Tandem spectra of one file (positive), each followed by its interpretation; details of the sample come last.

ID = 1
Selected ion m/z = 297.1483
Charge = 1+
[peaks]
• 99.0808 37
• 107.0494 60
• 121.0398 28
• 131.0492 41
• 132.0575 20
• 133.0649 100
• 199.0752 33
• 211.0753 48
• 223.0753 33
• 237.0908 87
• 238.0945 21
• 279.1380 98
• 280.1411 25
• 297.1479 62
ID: Ion formula C19H21O3+; adduct and structure open. Confidence 0.98. Elutes at 3.0 min.
Peak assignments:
- 297.1479 = precursor
- 279.1380 = C19H19O2+ (H2O lost)
- 237.0908 = C16H13O2+ (C3H8O lost)
- 223.0753 = C15H11O2+ (C4H10O lost)
- 211.0753 = C14H11O2+ (C5H10O lost)
- 199.0752 = C13H11O2+ (C6H10O lost)
- 133.0649 = C9H9O+ (C10H12O2 lost)
- 132.0575 = C9H8O+•
- 131.0492 = C9H7O+ (C10H14O2 lost)
- 107.0494 = C7H7O+ (C12H14O2 lost)
- 99.0808 = C6H11O+ (C13H10O2 lost)

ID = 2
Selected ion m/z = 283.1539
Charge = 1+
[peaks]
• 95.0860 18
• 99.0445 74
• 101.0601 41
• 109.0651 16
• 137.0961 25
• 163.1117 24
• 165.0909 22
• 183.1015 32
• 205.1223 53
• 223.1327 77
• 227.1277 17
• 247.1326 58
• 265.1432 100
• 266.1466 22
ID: C15H23O5+; most likely C15H22O5 as [M+H]+. No structure assigned. Confidence 0.90. Elutes at 3.1 min.
Ranked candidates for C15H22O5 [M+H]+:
- artemisinin, CC1CCC2C(C)C(=O)OC3OC4(C)CCC1C32OO4: 0.11
- CC(C=CC1(O)C2(C)COC1(C)CC(O)C2)=CC(=O)O: 0.08
- CC1CCC2C3(COC4OC5(C)CCC1C42OO5)CO3: 0.04
- Merulin C, (rel)-, CC1(C)C=CC(=O)C2(C)OOC3CC12CCC3(O)CO: 0.04
- something else: 0.73
Peak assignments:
- 265.1432 = C15H21O4+ (H2O lost)
- 247.1326 = C15H19O3+ (2 H2O lost)
- 227.1277 = C12H19O4+ (C3H4O lost)
- 223.1327 = C13H19O3+ (C2H4O2 lost)
- 205.1223 = C13H17O2+ (C2H6O3 lost)
- 183.1015 = C10H15O3+ (C5H8O2 lost)
- 165.0909 = C10H13O2+ (C5H10O3 lost)
- 163.1117 = C11H15O+ (C4H8O4 lost)
- 137.0961 = C9H13O+ (C6H10O4 lost)
- 109.0651 = C7H9O+ (C8H14O4 lost)
- 101.0601 = C5H9O2+ (C10H14O3 lost)
- 99.0445 = C5H7O2+ (C10H16O3 lost)
- 95.0860 = C7H11+ (C8H12O5 lost)

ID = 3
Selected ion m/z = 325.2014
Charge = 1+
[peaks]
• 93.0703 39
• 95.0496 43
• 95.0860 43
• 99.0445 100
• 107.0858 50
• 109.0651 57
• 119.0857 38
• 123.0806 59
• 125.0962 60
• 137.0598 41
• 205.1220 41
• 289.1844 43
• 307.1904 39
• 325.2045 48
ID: Ion formula C18H29O5+; adduct and structure open. Confidence 0.97. Elutes at 3.1 min.
Peak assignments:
- 325.2045 = precursor
- 307.1904 = C18H27O4+ (H2O lost)
- 205.1220 = C13H17O2+ (C5H12O3 lost)
- 137.0598 = C8H9O2+ (C10H20O3 lost)
- 125.0962 = C8H13O+
- 123.0806 = C8H11O+
- 119.0857 = C9H11+
- 109.0651 = C7H9O+
- 107.0858 = C8H11+
- 99.0445 = C5H7O2+
- 95.0860 = C7H11+
- 95.0496 = C6H7O+
- 93.0703 = C7H9+

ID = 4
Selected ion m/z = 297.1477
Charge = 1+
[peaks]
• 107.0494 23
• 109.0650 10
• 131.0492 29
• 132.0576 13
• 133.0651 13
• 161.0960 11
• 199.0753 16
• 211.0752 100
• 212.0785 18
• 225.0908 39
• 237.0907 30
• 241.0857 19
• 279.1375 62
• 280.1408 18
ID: C19H21O3+; most likely C19H20O3 as [M+H]+. No structure assigned. Confidence 0.98. Elutes at 3.1 min.
Ranked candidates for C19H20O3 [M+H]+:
- Acerogenin L, O=C1CCCCc2ccc(cc2)Oc2cc(ccc2O)CC1: 0.06
- Oc1ccc2cc1Oc1ccc(cc1)CCC(O)CCC=C2 (in silico): 0.04
- something else: 0.90
Peak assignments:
- 279.1375 = C19H19O2+ (H2O lost)
- 241.0857 = C15H13O3+ (C4H8 lost)
- 237.0907 = C16H13O2+ (C3H8O lost)
- 225.0908 = C15H13O2+ (C4H8O lost)
- 211.0752 = C14H11O2+ (C5H10O lost)
- 199.0753 = C13H11O2+ (C6H10O lost)
- 161.0960 = C11H13O+ (C8H8O2 lost)
- 133.0651 = C9H9O+ (C10H12O2 lost)
- 132.0576 = C9H8O+•
- 131.0492 = C9H7O+ (C10H14O2 lost)
- 109.0650 = C7H9O+ (C12H12O2 lost)
- 107.0494 = C7H7O+ (C12H14O2 lost)

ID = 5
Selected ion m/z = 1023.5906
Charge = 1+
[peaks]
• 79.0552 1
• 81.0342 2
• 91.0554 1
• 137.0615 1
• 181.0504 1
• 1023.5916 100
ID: Unassigned. Elutes at 3.2 min.

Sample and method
Listed for the study as a whole: Homo sapiens, environmental samples
Mass spectrometer: Orbitrap (Q-Exactive)
Study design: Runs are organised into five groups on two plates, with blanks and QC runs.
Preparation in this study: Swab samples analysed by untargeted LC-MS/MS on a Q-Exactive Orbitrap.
Material: swab
Repository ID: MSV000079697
